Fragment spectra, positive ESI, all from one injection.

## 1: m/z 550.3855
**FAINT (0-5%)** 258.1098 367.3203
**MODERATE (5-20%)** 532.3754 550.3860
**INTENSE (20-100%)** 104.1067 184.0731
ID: lysophosphatidylcholine; LPC 20:1; C28H56NO7P; [M+H]+. Double-bond position and branching are not determined. RT = 9.3 min.
Annotated peaks: 104.1067: C5H14NO+ | 184.0731: C5H15NO4P+ | 532.3754: C28H55NO6P+ | 550.3860: C28H57NO7P+ (precursor)

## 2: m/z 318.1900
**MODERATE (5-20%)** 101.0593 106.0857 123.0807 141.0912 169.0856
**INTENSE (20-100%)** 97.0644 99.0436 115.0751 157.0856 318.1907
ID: Likely formula C15H24O6 ([M+NH4]+, ion C15H28NO6+). RT = 9.4 min.
Annotated peaks: 97.0644: C6H9O+ | 99.0436: C5H7O2+ | 101.0593: C5H9O2+ | 115.0751: C6H11O2+ | 123.0807: C8H11O+ | 141.0912: C8H13O2+ | 157.0856: C8H13O3+ | 169.0856: C9H13O3+ | 318.1907: C15H28NO6+ (precursor)

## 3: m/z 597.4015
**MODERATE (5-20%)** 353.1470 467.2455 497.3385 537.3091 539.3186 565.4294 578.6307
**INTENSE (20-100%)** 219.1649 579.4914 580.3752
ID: No annotation. RT = 9.4 min

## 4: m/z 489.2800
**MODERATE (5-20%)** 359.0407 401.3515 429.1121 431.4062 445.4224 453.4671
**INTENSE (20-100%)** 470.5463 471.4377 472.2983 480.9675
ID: Not annotated. RT = 9.8 min

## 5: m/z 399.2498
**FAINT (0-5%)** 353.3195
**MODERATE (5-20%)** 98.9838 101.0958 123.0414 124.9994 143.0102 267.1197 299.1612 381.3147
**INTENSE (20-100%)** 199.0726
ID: C18H39O7P, [M+H]+: Tri(butoxyethyl)phosphate or an isomer (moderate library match). C(CCC)OCCOP(=O)(OCCOCCCC)OCCOCCCC. Belongs to Organic acids and derivatives / Organic phosphoric acids and derivatives. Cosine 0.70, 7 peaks. RT = 10.1 min.
Annotated peaks: 98.9838: H4O4P+ | 101.0958: C6H13O+ | 124.9994: C2H6O4P+ | 143.0102: C2H8O5P+ | 199.0726: C6H16O5P+ | 299.1612: C12H28O6P+

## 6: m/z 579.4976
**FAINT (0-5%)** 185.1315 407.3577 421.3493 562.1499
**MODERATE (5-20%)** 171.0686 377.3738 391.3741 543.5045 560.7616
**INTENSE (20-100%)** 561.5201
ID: No confident match or formula. RT = 10.3 min

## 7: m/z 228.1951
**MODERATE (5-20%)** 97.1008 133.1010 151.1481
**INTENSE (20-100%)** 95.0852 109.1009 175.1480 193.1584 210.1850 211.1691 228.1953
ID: The ion is C13H26NO2+. Likely class: Fatty Acyls. RT = 10.4 min.
Annotated peaks: 95.0852: C7H11+ | 97.1008: C7H13+ | 109.1009: C8H13+ | 133.1010: C10H13+ | 151.1481: C11H19+ | 175.1480: C13H19+ | 193.1584: C13H21O+ | 210.1850: C13H24NO+ | 211.1691: C13H23O2+ | 228.1953: C13H26NO2+ (precursor)

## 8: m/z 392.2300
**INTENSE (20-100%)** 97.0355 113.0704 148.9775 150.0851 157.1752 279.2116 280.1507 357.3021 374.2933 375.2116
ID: Unknown. RT = 11.0 min

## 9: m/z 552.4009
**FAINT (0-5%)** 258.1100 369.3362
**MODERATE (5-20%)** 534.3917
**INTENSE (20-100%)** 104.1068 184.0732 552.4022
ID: LPC 20:0, C28H58NO7P, [M+H]+; lysophosphatidylcholine by its class-specific fragments. RT = 11.1 min.
Annotated peaks: 104.1068: C5H14NO+ | 184.0732: C5H15NO4P+ | 534.3917: C28H57NO6P+ | 552.4022: C28H59NO7P+ (precursor)

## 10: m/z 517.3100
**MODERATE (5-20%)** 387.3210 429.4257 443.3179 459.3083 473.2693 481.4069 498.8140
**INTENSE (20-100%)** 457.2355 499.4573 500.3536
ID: Unassigned. RT = 11.8 min

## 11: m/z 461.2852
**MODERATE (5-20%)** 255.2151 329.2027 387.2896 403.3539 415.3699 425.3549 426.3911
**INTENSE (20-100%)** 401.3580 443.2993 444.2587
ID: Unassigned. RT = 11.8 min

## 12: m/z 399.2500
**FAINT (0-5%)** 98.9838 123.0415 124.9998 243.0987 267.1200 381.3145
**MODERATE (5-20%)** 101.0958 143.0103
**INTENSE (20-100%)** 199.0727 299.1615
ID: Tentative: Tri(butoxyethyl)phosphate (C18H39O7P, [M+H]+), CCCCOCCOP(=O)(OCCOCCCC)OCCOCCCC, or a close isomer. Compound class: Organic acids and derivatives / Organic phosphoric acids and derivatives. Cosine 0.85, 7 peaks. RT = 13.1 min.
Annotated peaks: 98.9838: H4O4P+ | 101.0958: C6H13O+ | 124.9998: C2H6O4P+ | 143.0103: C2H8O5P+ | 199.0727: C6H16O5P+ | 243.0987: C8H20O6P+ | 299.1615: C12H28O6P+

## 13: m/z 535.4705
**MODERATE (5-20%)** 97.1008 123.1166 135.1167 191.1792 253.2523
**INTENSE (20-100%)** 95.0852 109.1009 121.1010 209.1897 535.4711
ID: The ion is C34H63O4+. Likely class: Glycerolipids. RT = 13.6 min.
Annotated peaks: 95.0852: C7H11+ | 97.1008: C7H13+ | 109.1009: C8H13+ | 121.1010: C9H13+ | 123.1166: C9H15+ | 135.1167: C10H15+ | 191.1792: C14H23+ | 209.1897: C14H25O+ | 253.2523: C17H33O+ | 535.4711: C34H63O4+ (precursor)

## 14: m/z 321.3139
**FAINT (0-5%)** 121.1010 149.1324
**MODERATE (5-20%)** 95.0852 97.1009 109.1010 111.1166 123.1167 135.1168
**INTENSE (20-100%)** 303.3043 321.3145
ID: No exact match. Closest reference: Lactobacillic acid, CCCCCCC1CC1CCCCCCCCCC(=O)O ([M+H-H2O]+ 279.2682), shifted by +42.0470 (+C3H6). 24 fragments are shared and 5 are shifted. Ion formula C22H41O+. RT = 14.0 min.
Annotated peaks: 95.0852: C7H11+ | 97.1009: C7H13+ | 109.1010: C8H13+ | 111.1166: C8H15+ | 121.1010: C9H13+ | 123.1167: C9H15+ | 135.1168: C10H15+ | 149.1324: C11H17+ | 303.3043: C22H39+ | 321.3145: C22H41O+ (precursor)

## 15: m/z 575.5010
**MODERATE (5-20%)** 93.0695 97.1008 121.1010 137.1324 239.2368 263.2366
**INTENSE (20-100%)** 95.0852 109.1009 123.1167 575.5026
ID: The ion is C37H67O4+. Likely class: Glycerolipids. RT = 15.0 min.
Annotated peaks: 93.0695: C7H9+ | 95.0852: C7H11+ | 97.1008: C7H13+ | 109.1009: C8H13+ | 121.1010: C9H13+ | 123.1167: C9H15+ | 137.1324: C10H17+ | 239.2368: C16H31O+ | 263.2366: C18H31O+ | 575.5026: C37H67O4+ (precursor)

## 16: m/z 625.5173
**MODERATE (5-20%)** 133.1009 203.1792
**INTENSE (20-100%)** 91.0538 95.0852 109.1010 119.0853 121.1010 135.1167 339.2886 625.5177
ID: Likely formula C41H70O5 ([M+H-H2O]+, ion C41H69O4+). Likely class: Glycerolipids. RT = 15.5 min.
Annotated peaks: 91.0538: C7H7+ | 95.0852: C7H11+ | 109.1010: C8H13+ | 119.0853: C9H11+ | 121.1010: C9H13+ | 133.1009: C10H13+ | 135.1167: C10H15+ | 203.1792: C15H23+ | 339.2886: C21H39O3+ | 625.5177: C41H69O4+ (precursor)

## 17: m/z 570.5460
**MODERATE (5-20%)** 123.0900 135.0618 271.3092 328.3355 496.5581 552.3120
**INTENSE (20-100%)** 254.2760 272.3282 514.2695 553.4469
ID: No annotation. RT = 15.8 min

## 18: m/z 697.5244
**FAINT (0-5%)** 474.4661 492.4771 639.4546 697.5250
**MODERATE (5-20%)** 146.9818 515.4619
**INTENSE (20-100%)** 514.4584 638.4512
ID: [M+Na]+ of SM 32:1;O2, C37H75N2O6P. RT = 16.0 min.
Annotated peaks: 146.9818: C2H5NaO4P+ | 514.4584: C32H61NNaO2+ | 638.4512: C34H66NNaO6P+ | 697.5250: C37H75N2NaO6P+ (precursor)

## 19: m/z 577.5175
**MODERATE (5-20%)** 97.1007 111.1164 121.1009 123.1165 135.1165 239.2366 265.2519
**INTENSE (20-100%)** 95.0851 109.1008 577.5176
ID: The ion is C37H69O4+. Likely class: Glycerolipids. RT = 16.7 min.
Annotated peaks: 95.0851: C7H11+ | 97.1007: C7H13+ | 109.1008: C8H13+ | 111.1164: C8H15+ | 121.1009: C9H13+ | 123.1165: C9H15+ | 135.1165: C10H15+ | 239.2366: C16H31O+ | 265.2519: C18H33O+ | 577.5176: C37H69O4+ (precursor)

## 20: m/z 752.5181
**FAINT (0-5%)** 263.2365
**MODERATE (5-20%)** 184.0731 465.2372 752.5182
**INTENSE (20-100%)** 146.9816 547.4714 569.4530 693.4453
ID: Likely formula C40H76NO8P ([M+Na]+, ion C40H76NNaO8P+). Likely class: Glycerophospholipids. RT = 16.9 min.
Annotated peaks: 146.9816: C2H5NaO4P+ | 465.2372: C23H39NaO6P+ | 547.4714: C35H63O4+ | 693.4453: C37H67NaO8P+ | 752.5182: C40H76NNaO8P+ (precursor)

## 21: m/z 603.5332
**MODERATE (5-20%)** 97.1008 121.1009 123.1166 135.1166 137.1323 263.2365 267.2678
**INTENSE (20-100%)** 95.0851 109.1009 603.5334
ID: Likely formula C39H72O5 ([M+H-H2O]+, ion C39H71O4+). Likely class: Glycerolipids. RT = 17.3 min.
Annotated peaks: 95.0851: C7H11+ | 97.1008: C7H13+ | 109.1009: C8H13+ | 121.1009: C9H13+ | 123.1166: C9H15+ | 135.1166: C10H15+ | 137.1323: C10H17+ | 263.2365: C18H31O+ | 267.2678: C18H35O+ | 603.5334: C39H71O4+ (precursor)

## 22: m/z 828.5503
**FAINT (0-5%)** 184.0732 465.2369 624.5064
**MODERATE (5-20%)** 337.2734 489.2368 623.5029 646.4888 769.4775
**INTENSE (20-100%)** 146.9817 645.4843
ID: Likely formula C46H80NO8P ([M+Na]+, ion C46H80NNaO8P+). Likely class: Glycerophospholipids. RT = 17.4 min.
Annotated peaks: 146.9817: C2H5NaO4P+ | 337.2734: C21H37O3+ | 489.2368: C25H39NaO6P+ | 623.5029: C41H67O4+ | 769.4775: C43H71NaO8P+

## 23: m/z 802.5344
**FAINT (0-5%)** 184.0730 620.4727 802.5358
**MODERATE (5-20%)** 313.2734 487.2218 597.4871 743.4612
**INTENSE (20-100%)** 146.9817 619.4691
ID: Likely formula C44H78NO8P ([M+Na]+, ion C44H78NNaO8P+). Likely class: Glycerophospholipids. RT = 17.4 min.
Annotated peaks: 146.9817: C2H5NaO4P+ | 313.2734: C19H37O3+ | 487.2218: C25H37NaO6P+ | 743.4612: C41H69NaO8P+ | 802.5358: C44H78NNaO8P+ (precursor)

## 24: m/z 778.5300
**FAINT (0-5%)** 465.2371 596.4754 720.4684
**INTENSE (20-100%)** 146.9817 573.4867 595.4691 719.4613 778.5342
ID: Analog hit: PC 34:1 | [M+Na]+ | delta -4.0313 | -H4. 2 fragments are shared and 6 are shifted. That gives C42H78NO8P ([M+Na]+). Reads as four fewer hydrogens (two more double bonds or rings). The formula is firmer than the structure. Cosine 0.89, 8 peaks. RT = 17.5 min.
Annotated peaks: 146.9817: C2H5NaO4P+ | 719.4613: C39H69NaO8P+ | 778.5342: C42H78NNaO8P+ (precursor)

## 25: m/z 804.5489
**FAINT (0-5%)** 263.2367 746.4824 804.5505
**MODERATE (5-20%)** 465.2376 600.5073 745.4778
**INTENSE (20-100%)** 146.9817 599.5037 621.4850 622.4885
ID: Likely formula C44H80NO8P ([M+Na]+, ion C44H80NNaO8P+). Likely class: Glycerophospholipids. RT = 17.6 min.
Annotated peaks: 146.9817: C2H5NaO4P+ | 263.2367: C18H31O+ | 599.5037: C39H67O4+ | 745.4778: C41H71NaO8P+ | 804.5505: C44H80NNaO8P+ (precursor)

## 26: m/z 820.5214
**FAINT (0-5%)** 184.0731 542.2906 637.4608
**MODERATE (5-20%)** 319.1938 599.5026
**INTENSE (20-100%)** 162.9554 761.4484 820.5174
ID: No confident match or formula. RT = 17.7 min

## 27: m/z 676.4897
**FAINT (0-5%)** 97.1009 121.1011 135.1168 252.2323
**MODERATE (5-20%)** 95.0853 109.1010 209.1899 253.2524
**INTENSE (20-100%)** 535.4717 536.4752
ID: PE 31:1, C36H70NO8P, [M+H]+; phosphatidylethanolamine by its class-specific fragments. RT = 18.0 min.
Annotated peaks: 95.0853: C7H11+ | 97.1009: C7H13+ | 109.1010: C8H13+ | 121.1011: C9H13+ | 135.1168: C10H15+ | 209.1899: C14H25O+ | 252.2323: C16H30NO+ | 253.2524: C17H33O+ | 535.4717: C34H63O4+

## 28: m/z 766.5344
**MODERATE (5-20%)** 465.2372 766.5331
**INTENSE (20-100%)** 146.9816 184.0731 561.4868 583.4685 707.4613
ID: Likely formula C41H78NO8P ([M+Na]+, ion C41H78NNaO8P+). Likely class: Glycerophospholipids. RT = 18.0 min.
Annotated peaks: 146.9816: C2H5NaO4P+ | 465.2372: C23H39NaO6P+ | 707.4613: C38H69NaO8P+ | 766.5331: C41H78NNaO8P+ (precursor)

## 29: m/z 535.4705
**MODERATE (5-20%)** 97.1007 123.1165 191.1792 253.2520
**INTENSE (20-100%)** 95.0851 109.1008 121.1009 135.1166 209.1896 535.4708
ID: The ion is C34H63O4+. Likely class: Glycerolipids. RT = 18.1 min.
Annotated peaks: 95.0851: C7H11+ | 97.1007: C7H13+ | 109.1008: C8H13+ | 121.1009: C9H13+ | 123.1165: C9H15+ | 135.1166: C10H15+ | 191.1792: C14H23+ | 209.1896: C14H25O+ | 253.2520: C17H33O+ | 535.4708: C34H63O4+ (precursor)

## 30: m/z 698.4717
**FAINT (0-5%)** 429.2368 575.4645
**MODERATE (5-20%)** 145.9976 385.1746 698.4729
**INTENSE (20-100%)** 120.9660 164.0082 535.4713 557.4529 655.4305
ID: Likely formula C36H70NO8P ([M+Na]+, ion C36H70NNaO8P+). Likely class: Glycerophospholipids. RT = 18.1 min.
Annotated peaks: 145.9976: C2H6NNaO3P+ | 164.0082: C2H8NNaO4P+ | 385.1746: C17H31NaO6P+ | 429.2368: C20H39NaO6P+ | 535.4713: C34H63O4+ | 557.4529: C34H62NaO4+ | 655.4305: C34H65NaO8P+ | 698.4729: C36H70NNaO8P+ (precursor)

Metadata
Organism or sample type: Homo sapiens
MS platform: LTQ Velos ETD
Study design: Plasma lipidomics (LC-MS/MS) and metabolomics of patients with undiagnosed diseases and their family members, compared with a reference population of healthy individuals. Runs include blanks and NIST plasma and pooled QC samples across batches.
Sample: method: LC-MS/MS lipidomics, positive mode; material: blood plasma
Title: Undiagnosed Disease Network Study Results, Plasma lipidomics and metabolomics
